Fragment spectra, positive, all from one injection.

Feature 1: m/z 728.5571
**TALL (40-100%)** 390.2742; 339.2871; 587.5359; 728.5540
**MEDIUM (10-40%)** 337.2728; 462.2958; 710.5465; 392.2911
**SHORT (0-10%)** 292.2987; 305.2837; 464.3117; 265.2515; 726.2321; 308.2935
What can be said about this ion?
Ion C41H79NO7P+, likely [M+H]+ of C41H78NO7P; structure open. Class: Glycerophospholipids. (p = 0.97). Retention 443 s.
Peak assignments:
  728.5540: C41H79NO7P+ precursor
  710.5465: C41H77NO6P+ loss of H2O
  587.5359: C39H71O3+
  464.3117: C23H47NO6P+
  462.2958: C23H45NO6P+
  392.2911: C20H43NO4P+
  390.2742: C20H41NO4P+
  339.2871: C21H39O3+
  337.2728: C21H37O3+
  308.2935: C20H38NO+
  305.2837: C21H37O+
  292.2987: C20H38N+
  265.2515: C18H33O+

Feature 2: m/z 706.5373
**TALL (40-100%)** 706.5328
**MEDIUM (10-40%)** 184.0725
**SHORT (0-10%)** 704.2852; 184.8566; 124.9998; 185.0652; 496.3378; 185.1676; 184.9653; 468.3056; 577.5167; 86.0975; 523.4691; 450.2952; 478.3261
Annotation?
phosphatidylcholine; PC 30:0; C38H76NO8P; [M+H]+. Retention 366 s.
Peak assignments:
  706.5328: C38H77NO8P+ precursor
  577.5167: C37H69O4+
  523.4691: C33H63O4+
  496.3378: C24H51NO7P+
  478.3261: C24H49NO6P+
  468.3056: C22H47NO7P+
  450.2952: C22H45NO6P+
  184.0725: C5H15NO4P+
  124.9998: C2H6O4P+

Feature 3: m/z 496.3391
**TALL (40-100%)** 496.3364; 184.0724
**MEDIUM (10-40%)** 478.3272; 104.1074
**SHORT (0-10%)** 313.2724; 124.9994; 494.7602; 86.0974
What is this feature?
LPC 16:0, C24H50NO7P, [M+H]+; lysophosphatidylcholine by its class-specific fragments. Retention 97 s.
Peak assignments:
  496.3364: C24H51NO7P+ precursor
  478.3272: C24H49NO6P+ loss of H2O
  313.2724: C19H37O3+
  184.0724: C5H15NO4P+
  124.9994: C2H6O4P+
  104.1074: C5H14NO+

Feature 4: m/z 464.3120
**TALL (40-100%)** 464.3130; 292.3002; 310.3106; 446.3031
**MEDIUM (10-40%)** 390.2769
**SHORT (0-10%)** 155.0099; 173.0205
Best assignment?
Composition C23H47NO6P+; not identified further. Class: Glycerophospholipids. (p = 1.00). Retention 134 s.
Peak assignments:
  464.3130: C23H47NO6P+ precursor
  446.3031: C23H45NO5P+ loss of H2O
  390.2769: C20H41NO4P+ loss of C3H6O2
  310.3106: C20H40NO+
  292.3002: C20H38N+
  173.0205: C3H10O6P+
  155.0099: C3H8O5P+

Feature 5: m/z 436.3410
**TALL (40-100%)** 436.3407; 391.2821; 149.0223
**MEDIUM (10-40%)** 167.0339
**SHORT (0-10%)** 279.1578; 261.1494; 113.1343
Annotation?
Ion C26H46NO4+, likely [M+NH4]+ of C26H42O4; structure open. Class: Benzene and substituted derivatives. (p = 0.94). Retention 226 s.
Peak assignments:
  436.3407: C26H46NO4+ precursor
  391.2821: C24H39O4+ loss of C2H7N
  279.1578: C16H23O4+
  167.0339: C8H7O4+
  149.0223: C8H5O3+

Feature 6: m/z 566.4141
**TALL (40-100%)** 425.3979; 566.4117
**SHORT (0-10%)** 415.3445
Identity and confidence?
[M+H]+ of LPE 24:0, C29H60NO7P (rule-based lipid annotation). Retention 311 s.
Peak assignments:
  566.4117: C29H61NO7P+ precursor
  425.3979: C27H53O3+

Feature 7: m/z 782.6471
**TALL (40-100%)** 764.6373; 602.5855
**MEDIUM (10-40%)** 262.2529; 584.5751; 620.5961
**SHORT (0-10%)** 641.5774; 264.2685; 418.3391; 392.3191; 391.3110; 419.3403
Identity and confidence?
Ion C46H88NO8+, likely [M+H]+ of C46H87NO8; structure open. Class: Sphingolipids. (p = 0.96). Retention 457 s.
Peak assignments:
  764.6373: C46H86NO7+ loss of H2O
  620.5961: C40H78NO3+
  602.5855: C40H76NO2+
  584.5751: C40H74NO+
  264.2685: C18H34N+
  262.2529: C18H32N+

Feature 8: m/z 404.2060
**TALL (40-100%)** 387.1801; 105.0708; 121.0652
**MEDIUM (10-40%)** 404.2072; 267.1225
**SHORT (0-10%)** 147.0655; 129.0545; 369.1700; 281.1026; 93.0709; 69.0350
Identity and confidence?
Ion C22H30NO6+, likely [M+NH4]+ of C22H26O6; structure open. (p = 0.99). Retention 29 s.
Peak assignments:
  404.2072: C22H30NO6+ precursor
  387.1801: C22H27O6+ loss of NH3
  369.1700: C22H25O5+ loss of H2O + NH3
  281.1026: C14H17O6+
  267.1225: C14H19O5+
  147.0655: C6H11O4+
  129.0545: C6H9O3+
  121.0652: C8H9O+
  105.0708: C8H9+
Candidates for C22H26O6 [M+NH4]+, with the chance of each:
  Cc1ccc(C2OC3COC(c4ccc(C)cc4)OC3C(C(O)CO)O2)cc1 (0.47)
  Cc1cccc(C2OC3COC(c4cccc(C)c4)OC3C(C(O)CO)O2)c1 (0.06)
  Cc1ccccc1C1OC2COC(c3ccccc3C)OC2C(C(O)CO)O1 (0.05)
  Cc1ccc(C2OCC(C3OC(c4ccc(C)cc4)OC3C(O)CO)O2)cc1 (0.04)
  something else (0.38)

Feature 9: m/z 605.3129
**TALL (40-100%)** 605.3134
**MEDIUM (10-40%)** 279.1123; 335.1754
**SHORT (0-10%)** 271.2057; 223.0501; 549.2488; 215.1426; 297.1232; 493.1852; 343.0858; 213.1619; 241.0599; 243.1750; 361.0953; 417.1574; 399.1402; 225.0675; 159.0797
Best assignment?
[M+H]+, C33H50O6P2, CC(C)(C)c1ccc(OP2OCC3(CO2)COP(Oc2ccc(C(C)(C)C)cc2C(C)(C)C)OC3)c(C(C)(C)C)c1, Bis (2,4-di-tert-butylphenyl) pentaerythritol diphosphite [level 2]. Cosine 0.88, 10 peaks. Retention 443 s.
Peak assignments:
  605.3134: C33H51O6P2+ precursor
  279.1123: C8H25O6P2+
  271.2057: C19H27O+
  243.1750: C17H23O+
  223.0501: C4H17O6P2+
  215.1426: C15H19O+
  159.0797: C11H11O+

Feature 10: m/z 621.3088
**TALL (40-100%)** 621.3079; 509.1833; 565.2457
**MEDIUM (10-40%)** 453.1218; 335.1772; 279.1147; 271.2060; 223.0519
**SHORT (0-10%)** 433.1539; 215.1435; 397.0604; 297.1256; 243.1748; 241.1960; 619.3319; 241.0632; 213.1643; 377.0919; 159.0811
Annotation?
Ion C33H51O7P2+, likely [M+H]+ of C33H50O7P2; structure open. Class: Benzene and substituted derivatives. (p = 0.96). Retention 285 s.
Peak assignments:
  621.3079: C33H51O7P2+ precursor
  565.2457: C29H43O7P2+ loss of C4H8
  509.1833: C25H35O7P2+
  453.1218: C21H27O7P2+
  433.1539: C19H31O7P2+
  397.0604: C17H19O7P2+
  377.0919: C15H23O7P2+
  335.1772: C19H28O3P+
  279.1147: C15H20O3P+
  271.2060: C19H27O+
  243.1748: C17H23O+
  241.1960: C18H25+
  241.0632: C11H14O4P+
  223.0519: C11H12O3P+
  215.1435: C15H19O+
  213.1643: C16H21+
  159.0811: C11H11O+
Candidates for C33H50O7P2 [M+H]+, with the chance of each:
  CC(C)(C)c1ccc(OP2OCC3(CO2)COP(=O)(Oc2ccc(C(C)(C)C)cc2C(C)(C)C)OC3)c(C(C)(C)C)c1 (0.30)
  CC(C)(C)c1ccc(OP2(=O)OCC3(CO2)COP(=O)(c2ccc(C(C)(C)C)cc2C(C)(C)C)OC3)c(C(C)(C)C)c1 (in silico) (0.04)
  something else (0.66)

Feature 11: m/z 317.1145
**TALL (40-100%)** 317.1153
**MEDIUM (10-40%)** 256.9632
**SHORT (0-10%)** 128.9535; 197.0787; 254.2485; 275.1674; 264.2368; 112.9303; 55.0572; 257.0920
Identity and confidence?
No confident match or formula. Retention 307 s.

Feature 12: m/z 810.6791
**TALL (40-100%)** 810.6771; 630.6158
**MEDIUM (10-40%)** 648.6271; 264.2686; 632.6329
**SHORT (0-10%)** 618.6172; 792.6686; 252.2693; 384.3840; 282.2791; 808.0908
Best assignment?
hexosylceramide; HexCer 18:1;O2/24:1; C48H91NO8; [M+H]+. Retention 497 s.
Peak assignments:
  810.6771: C48H92NO8+ precursor
  792.6686: C48H90NO7+ loss of H2O
  648.6271: C42H82NO3+
  632.6329: C42H82NO2+
  630.6158: C42H80NO2+
  618.6172: C41H80NO2+
  384.3840: C24H50NO2+
  282.2791: C18H36NO+
  264.2686: C18H34N+
  252.2693: C17H34N+

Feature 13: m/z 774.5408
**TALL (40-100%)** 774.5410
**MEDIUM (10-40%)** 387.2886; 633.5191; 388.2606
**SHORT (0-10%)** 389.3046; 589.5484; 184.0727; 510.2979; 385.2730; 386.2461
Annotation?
Composition C45H77NO7P+; not identified further. Class: Glycerophospholipids. (p = 0.99). Retention 392 s.
Peak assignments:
  774.5410: C45H77NO7P+ precursor
  510.2979: C27H45NO6P+
  389.3046: C25H41O3+
  388.2606: C20H39NO4P+
  387.2886: C25H39O3+
  184.0727: C5H15NO4P+

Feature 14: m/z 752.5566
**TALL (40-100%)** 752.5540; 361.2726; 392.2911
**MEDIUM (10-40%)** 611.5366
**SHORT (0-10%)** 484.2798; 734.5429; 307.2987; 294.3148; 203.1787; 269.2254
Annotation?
[M+H]+ of PE O-38:5, C43H78NO7P. (p = 0.99). Retention 443 s.
Peak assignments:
  752.5540: C43H79NO7P+ precursor
  611.5366: C41H71O3+
  484.2798: C25H43NO6P+
  392.2911: C20H43NO4P+
  361.2726: C23H37O3+
  307.2987: C21H39O+
  294.3148: C20H40N+
  269.2254: C20H29+
  203.1787: C15H23+

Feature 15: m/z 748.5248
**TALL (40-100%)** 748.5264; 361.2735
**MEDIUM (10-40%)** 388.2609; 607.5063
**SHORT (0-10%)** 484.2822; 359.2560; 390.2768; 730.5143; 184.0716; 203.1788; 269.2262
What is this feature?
Composition C43H75NO7P+; not identified further. Class: Glycerophospholipids. (p = 1.00). Retention 386 s.
Peak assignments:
  748.5264: C43H75NO7P+ precursor
  730.5143: C43H73NO6P+ loss of H2O
  484.2822: C25H43NO6P+
  361.2735: C23H37O3+
  359.2560: C23H35O3+
  269.2262: C20H29+
  203.1788: C15H23+

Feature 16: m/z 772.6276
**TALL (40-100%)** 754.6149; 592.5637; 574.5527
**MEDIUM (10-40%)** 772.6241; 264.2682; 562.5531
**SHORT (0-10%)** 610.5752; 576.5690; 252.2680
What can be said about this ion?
[M+H]+ of HexCer 38:1;O3, C44H85NO9. (p = 0.98). Retention 432 s.
Peak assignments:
  772.6241: C44H86NO9+ precursor
  754.6149: C44H84NO8+ loss of H2O
  610.5752: C38H76NO4+
  592.5637: C38H74NO3+
  576.5690: C38H74NO2+
  574.5527: C38H72NO2+
  562.5531: C37H72NO2+
  264.2682: C18H34N+
  252.2680: C17H34N+

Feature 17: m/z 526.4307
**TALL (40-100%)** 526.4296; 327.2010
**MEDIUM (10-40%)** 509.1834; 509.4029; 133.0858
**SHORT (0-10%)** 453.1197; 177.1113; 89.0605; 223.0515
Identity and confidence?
Ion C27H60NO8+, likely [M+NH4]+ of C27H56O8; structure open. Class: Organooxygen compounds. (p = 0.92). Retention 127 s.
Peak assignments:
  526.4296: C27H60NO8+ precursor
  509.4029: C27H57O8+ loss of NH3
  327.2010: C14H31O8+

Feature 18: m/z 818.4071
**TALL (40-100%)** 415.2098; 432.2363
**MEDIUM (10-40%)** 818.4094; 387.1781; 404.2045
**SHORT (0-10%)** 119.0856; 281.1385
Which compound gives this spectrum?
Unassigned. Retention 37 s.

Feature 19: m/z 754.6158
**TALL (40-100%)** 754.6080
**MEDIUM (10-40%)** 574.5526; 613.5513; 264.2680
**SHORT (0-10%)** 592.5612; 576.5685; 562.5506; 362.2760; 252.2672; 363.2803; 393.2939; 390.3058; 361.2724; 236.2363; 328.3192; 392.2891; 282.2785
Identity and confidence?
Fragments are those of a hexosylceramide. Mass fits HexCer 18:1;O2/20:1, C44H83NO8, as [M+H]+. Retention 436 s.
Peak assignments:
  613.5513: C41H73O3+
  592.5612: C42H72O+•
  576.5685: C38H74NO2+
  574.5526: C38H72NO2+
  562.5506: C41H70+•
  361.2724: C23H37O3+
  328.3192: C20H42NO2+
  282.2785: C18H36NO+
  264.2680: C18H34N+
  252.2672: C17H34N+
  236.2363: C16H30N+

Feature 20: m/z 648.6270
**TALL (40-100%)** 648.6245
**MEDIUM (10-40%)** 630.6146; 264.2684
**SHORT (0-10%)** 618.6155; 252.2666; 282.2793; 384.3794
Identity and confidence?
Fragments are those of a ceramide. Mass fits Cer 18:1;O2/24:1, C42H81NO3, as [M+H]+. Double-bond positions are not determined. Retention 491 s.
Peak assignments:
  648.6245: C42H82NO3+ precursor
  630.6146: C42H80NO2+ loss of H2O
  618.6155: C41H80NO2+ loss of CH2O
  282.2793: C18H36NO+
  264.2684: C18H34N+

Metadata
Organism: Mus musculus
This injection: strain: C57BL/6; time: 16 weeks of age; material: sciatic nerve; treatment: high-fat diet plus streptozotocin
Data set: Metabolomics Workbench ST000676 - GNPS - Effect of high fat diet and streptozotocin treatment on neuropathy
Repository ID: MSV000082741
